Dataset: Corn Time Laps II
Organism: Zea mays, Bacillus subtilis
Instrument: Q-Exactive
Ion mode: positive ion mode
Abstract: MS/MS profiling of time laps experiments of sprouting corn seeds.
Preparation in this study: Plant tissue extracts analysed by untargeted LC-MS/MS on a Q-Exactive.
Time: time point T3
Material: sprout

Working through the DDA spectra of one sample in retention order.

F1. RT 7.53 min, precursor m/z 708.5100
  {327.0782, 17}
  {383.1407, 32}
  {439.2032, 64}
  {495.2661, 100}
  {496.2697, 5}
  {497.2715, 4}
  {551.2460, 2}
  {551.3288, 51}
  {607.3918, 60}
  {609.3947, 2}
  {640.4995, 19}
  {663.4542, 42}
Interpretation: No confident match or formula.

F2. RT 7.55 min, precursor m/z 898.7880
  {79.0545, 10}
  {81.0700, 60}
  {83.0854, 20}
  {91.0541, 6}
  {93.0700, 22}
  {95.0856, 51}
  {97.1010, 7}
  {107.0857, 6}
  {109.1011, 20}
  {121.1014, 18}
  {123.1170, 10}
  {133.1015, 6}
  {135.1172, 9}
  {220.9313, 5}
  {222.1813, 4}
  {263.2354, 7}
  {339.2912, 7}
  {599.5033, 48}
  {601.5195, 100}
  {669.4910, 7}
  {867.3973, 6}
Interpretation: Level 3: TG 54:5 | C57H100O6 | [M+NH4]+. Only the total of carbons and double bonds is known.
Assigned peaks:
- 601.5195 C39H69O4+
- 599.5033 C39H67O4+
- 135.1172 C10H15+
- 133.1015 C10H13+
- 123.1170 C9H15+
- 121.1014 C9H13+
- 109.1011 C8H13+
- 107.0857 C8H11+
- 97.1010 C7H13+
- 95.0856 C7H11+
- 93.0700 C7H9+
- 91.0541 C7H7+
- 83.0854 C6H11+
- 81.0700 C6H9+
- 79.0545 C6H7+

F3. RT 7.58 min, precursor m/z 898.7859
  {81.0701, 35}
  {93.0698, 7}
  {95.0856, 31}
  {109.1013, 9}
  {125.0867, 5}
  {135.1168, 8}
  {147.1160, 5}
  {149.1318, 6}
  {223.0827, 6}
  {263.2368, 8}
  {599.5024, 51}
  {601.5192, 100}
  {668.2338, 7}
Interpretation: Level 3: TG 54:5 | C57H100O6 | [M+NH4]+.
Assigned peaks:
- 601.5192 C39H69O4+
- 599.5024 C39H67O4+
- 263.2368 C18H31O+
- 149.1318 C11H17+
- 147.1160 C11H15+
- 135.1168 C10H15+
- 109.1013 C8H13+
- 95.0856 C7H11+
- 93.0698 C7H9+
- 81.0701 C6H9+

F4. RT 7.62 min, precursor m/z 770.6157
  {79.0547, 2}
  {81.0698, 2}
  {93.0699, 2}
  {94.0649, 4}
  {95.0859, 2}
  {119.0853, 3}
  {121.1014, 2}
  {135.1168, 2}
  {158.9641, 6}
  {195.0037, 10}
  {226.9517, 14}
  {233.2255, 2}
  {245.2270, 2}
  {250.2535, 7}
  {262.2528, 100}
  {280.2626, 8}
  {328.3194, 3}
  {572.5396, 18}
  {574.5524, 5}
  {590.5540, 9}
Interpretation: [M+H]+ of HexCer 38:2;O3, C44H83NO9.
Assigned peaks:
- 572.5396 C38H70NO2+ loss of C6H14O7
- 280.2626 C18H34NO+
- 262.2528 C18H32N+
- 250.2535 C17H32N+

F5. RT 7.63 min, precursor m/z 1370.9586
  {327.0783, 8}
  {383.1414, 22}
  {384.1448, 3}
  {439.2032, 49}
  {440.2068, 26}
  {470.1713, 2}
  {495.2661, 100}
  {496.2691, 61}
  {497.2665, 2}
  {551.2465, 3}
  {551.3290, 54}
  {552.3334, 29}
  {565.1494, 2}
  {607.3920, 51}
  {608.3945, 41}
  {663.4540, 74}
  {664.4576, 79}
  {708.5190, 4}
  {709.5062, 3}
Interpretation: No annotation.

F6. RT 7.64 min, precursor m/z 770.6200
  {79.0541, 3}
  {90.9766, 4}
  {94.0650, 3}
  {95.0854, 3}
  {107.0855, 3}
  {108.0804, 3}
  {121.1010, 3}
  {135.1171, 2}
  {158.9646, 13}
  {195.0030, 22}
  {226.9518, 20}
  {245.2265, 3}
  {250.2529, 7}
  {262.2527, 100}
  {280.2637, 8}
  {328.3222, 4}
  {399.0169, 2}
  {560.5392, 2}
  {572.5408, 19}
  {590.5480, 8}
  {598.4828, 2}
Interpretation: Unassigned.

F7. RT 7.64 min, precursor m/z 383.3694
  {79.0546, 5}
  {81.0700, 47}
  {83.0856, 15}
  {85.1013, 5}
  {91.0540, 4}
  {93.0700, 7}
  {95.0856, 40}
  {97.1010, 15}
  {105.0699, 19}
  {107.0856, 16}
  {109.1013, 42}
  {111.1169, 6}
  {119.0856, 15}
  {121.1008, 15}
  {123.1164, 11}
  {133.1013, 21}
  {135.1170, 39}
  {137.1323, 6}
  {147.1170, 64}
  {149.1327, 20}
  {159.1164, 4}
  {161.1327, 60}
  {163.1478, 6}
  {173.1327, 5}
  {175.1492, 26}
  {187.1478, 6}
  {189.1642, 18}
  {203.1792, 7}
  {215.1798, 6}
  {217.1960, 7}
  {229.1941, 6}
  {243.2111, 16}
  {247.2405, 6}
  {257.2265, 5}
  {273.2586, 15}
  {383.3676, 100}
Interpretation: The ion is C28H47+.
Assigned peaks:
- 383.3676 C28H47+ (precursor)
- 273.2586 C20H33+ loss of C8H14
- 257.2265 C19H29+ loss of C9H18
- 243.2111 C18H27+ loss of C10H20
- 229.1941 C17H25+ loss of C11H22
- 217.1960 C16H25+ loss of C12H22
- 215.1798 C16H23+ loss of C12H24
- 203.1792 C15H23+ loss of C13H24
- 189.1642 C14H21+ loss of C14H26
- 187.1478 C14H19+ loss of C14H28
- 173.1327 C13H17+
- 163.1478 C12H19+
- 161.1327 C12H17+
- 159.1164 C12H15+
- 149.1327 C11H17+
- 147.1170 C11H15+
- 137.1323 C10H17+
- 135.1170 C10H15+
- 133.1013 C10H13+
- 123.1164 C9H15+
- 121.1008 C9H13+
- 119.0856 C9H11+
- 111.1169 C8H15+
- 109.1013 C8H13+
- 107.0856 C8H11+
- 105.0699 C8H9+
- 97.1010 C7H13+
- 95.0856 C7H11+
- 93.0700 C7H9+
- 91.0540 C7H7+
- 85.1013 C6H13+
- 83.0856 C6H11+
- 81.0700 C6H9+
- 79.0546 C6H7+
Possible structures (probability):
- Campesterol, CC(C)C(C)CCC(C)C1CCC2C3CC=C4CC(O)CCC4(C)C3CCC12C as [M+H-H2O]+ 0.26
- 6alpha-hydroxycampestanol, CC(C)C(C)CCC(C)C1CCC2C3CC(O)C4CC(O)CCC4(C)C3CCC12C as [M+H-2H2O]+ 0.04
- none of these 0.70

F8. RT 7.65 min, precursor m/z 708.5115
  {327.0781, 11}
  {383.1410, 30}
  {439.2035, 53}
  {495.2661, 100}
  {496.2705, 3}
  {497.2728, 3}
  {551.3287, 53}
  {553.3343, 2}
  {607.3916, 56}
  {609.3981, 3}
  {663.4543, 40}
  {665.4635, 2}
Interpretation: Unassigned.

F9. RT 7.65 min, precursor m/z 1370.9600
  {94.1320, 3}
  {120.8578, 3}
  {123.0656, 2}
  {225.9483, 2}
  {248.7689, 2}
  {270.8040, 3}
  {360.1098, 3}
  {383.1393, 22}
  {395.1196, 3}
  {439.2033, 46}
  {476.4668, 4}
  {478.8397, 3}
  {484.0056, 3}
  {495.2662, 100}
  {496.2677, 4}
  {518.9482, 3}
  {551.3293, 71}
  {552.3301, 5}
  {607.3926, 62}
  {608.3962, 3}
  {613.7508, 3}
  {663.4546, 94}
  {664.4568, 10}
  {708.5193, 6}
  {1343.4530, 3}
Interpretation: No confident match or formula.

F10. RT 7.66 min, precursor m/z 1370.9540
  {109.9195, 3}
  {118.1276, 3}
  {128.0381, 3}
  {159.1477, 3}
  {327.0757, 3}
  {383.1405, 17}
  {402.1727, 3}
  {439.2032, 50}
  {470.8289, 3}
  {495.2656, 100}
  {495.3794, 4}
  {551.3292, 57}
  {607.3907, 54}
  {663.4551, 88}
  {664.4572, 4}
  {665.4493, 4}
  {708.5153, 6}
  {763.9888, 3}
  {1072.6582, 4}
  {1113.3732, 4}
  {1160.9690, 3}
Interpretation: No confident match or formula.

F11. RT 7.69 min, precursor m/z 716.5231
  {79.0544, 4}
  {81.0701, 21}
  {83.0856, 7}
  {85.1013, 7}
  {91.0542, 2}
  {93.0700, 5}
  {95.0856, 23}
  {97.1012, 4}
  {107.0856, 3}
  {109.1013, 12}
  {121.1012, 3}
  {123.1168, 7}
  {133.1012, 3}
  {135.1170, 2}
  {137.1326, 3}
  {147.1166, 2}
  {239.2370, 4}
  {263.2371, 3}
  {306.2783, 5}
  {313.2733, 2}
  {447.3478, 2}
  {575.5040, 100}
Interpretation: phosphatidylethanolamine; PE 34:2; C39H74NO8P; [M+H]+. Sum composition; the individual chains are not resolved.
Assigned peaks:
- 575.5040 C37H67O4+ loss of C2H8NO4P
- 306.2783 C20H36NO+
- 123.1168 C9H15+
- 109.1013 C8H13+
- 97.1012 C7H13+
- 95.0856 C7H11+
- 93.0700 C7H9+
- 85.1013 C6H13+
- 83.0856 C6H11+
- 81.0701 C6H9+

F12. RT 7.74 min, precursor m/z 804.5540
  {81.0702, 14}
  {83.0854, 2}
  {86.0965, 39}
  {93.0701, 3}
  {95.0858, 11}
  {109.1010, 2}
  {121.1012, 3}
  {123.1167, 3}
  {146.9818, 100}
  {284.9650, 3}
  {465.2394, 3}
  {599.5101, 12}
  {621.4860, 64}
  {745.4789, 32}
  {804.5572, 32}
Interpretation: The ion is C44H80NNaO8P+.
Assigned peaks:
- 804.5572 C44H80NNaO8P+ (precursor)
- 745.4789 C41H71NaO8P+ loss of C3H9N
- 146.9818 C2H5NaO4P+
- 95.0858 C7H11+
- 86.0965 C5H12N+
- 81.0702 C6H9+

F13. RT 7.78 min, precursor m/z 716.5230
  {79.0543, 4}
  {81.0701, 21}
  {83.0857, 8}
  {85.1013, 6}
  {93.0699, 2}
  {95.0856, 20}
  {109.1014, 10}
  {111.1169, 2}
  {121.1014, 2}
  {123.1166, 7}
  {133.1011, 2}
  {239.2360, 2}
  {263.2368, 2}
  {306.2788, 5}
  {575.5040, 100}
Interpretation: Fragments are those of a phosphatidylethanolamine. Mass fits PE 34:2, C39H74NO8P, as [M+H]+. Sum composition; the individual chains are not resolved.
Assigned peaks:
- 575.5040 C37H67O4+ loss of C2H8NO4P
- 306.2788 C20H36NO+
- 123.1166 C9H15+
- 109.1014 C8H13+
- 95.0856 C7H11+
- 85.1013 C6H13+
- 83.0857 C6H11+
- 81.0701 C6H9+

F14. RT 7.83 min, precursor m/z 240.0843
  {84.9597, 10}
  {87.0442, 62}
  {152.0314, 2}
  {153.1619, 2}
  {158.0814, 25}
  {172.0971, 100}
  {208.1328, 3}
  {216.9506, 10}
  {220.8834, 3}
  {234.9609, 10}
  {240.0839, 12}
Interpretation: The ion is C9H15NNaO5+. This ion alone may not settle the call.
Assigned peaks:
- 240.0839 C9H15NNaO5+ (precursor)
- 172.0971 C8H14NO3+ loss of CHNaO2
- 158.0814 C7H12NO3+ loss of C2H3NaO2
- 87.0442 C4H7O2+ loss of C5H8NNaO3

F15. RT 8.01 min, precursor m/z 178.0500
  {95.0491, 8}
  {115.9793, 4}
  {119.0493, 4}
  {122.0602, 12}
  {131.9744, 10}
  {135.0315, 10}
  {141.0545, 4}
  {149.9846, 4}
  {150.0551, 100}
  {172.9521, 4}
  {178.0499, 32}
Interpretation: The ion is C9H8NO3+.
Assigned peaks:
- 178.0499 C9H8NO3+ (precursor)
- 150.0551 C8H8NO2+ loss of CO
- 122.0602 C7H8NO+ loss of C2O2
- 95.0491 C6H7O+ loss of C3HNO2

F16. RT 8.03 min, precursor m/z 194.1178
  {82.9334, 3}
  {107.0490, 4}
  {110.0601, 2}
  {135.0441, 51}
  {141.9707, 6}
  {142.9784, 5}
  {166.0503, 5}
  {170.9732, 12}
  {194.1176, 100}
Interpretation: The ion is C11H16NO2+.
Assigned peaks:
- 194.1176 C11H16NO2+ (precursor)
- 135.0441 C8H7O2+ loss of C3H9N
- 107.0490 C7H7O+ loss of C4H9NO

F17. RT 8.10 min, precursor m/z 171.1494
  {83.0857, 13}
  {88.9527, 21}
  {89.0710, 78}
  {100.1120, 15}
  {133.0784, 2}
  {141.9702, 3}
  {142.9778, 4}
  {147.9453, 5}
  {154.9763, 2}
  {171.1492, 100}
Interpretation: C9H19N2O+; most likely C9H18N2O as [M+H]+. No structure assigned.
Assigned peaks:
- 171.1492 C9H19N2O+ (precursor)
- 100.1120 C6H14N+ loss of C3H5NO
- 89.0710 C3H9N2O+ loss of C6H10
- 83.0857 C6H11+ loss of C3H8N2O
Possible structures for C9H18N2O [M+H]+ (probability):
- 2-amino-N-cyclohexylpropanamide, CC(N)C(=O)NC1CCCCC1 0.04
- 2-(methylamino)-N-(1-methylcyclopentyl)acetamide, CNCC(=O)NC1(C)CCCC1 0.04
- 1-Cyclohexyl-3-ethylurea, CCNC(=O)NC1CCCCC1 0.04
- none of these 0.88

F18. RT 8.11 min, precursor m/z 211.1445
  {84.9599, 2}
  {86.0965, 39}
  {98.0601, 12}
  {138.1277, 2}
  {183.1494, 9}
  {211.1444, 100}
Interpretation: C11H19N2O2+; most likely C11H18N2O2 as [M+H]+. No structure assigned.
Assigned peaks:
- 211.1444 C11H19N2O2+ (precursor)
- 183.1494 C10H19N2O+ loss of CO
- 138.1277 C9H16N+ loss of C2H3NO2
- 98.0601 C5H8NO+ loss of C6H11NO
- 86.0965 C5H12N+ loss of C6H7NO2
Possible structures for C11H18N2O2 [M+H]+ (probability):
- Cyclo(proline-leucine), CC(C)CC1NC(=O)C2CCCN2C1=O 0.41
- CCCCC1NC(=O)C2CCCN2C1=O 0.11
- none of these 0.48
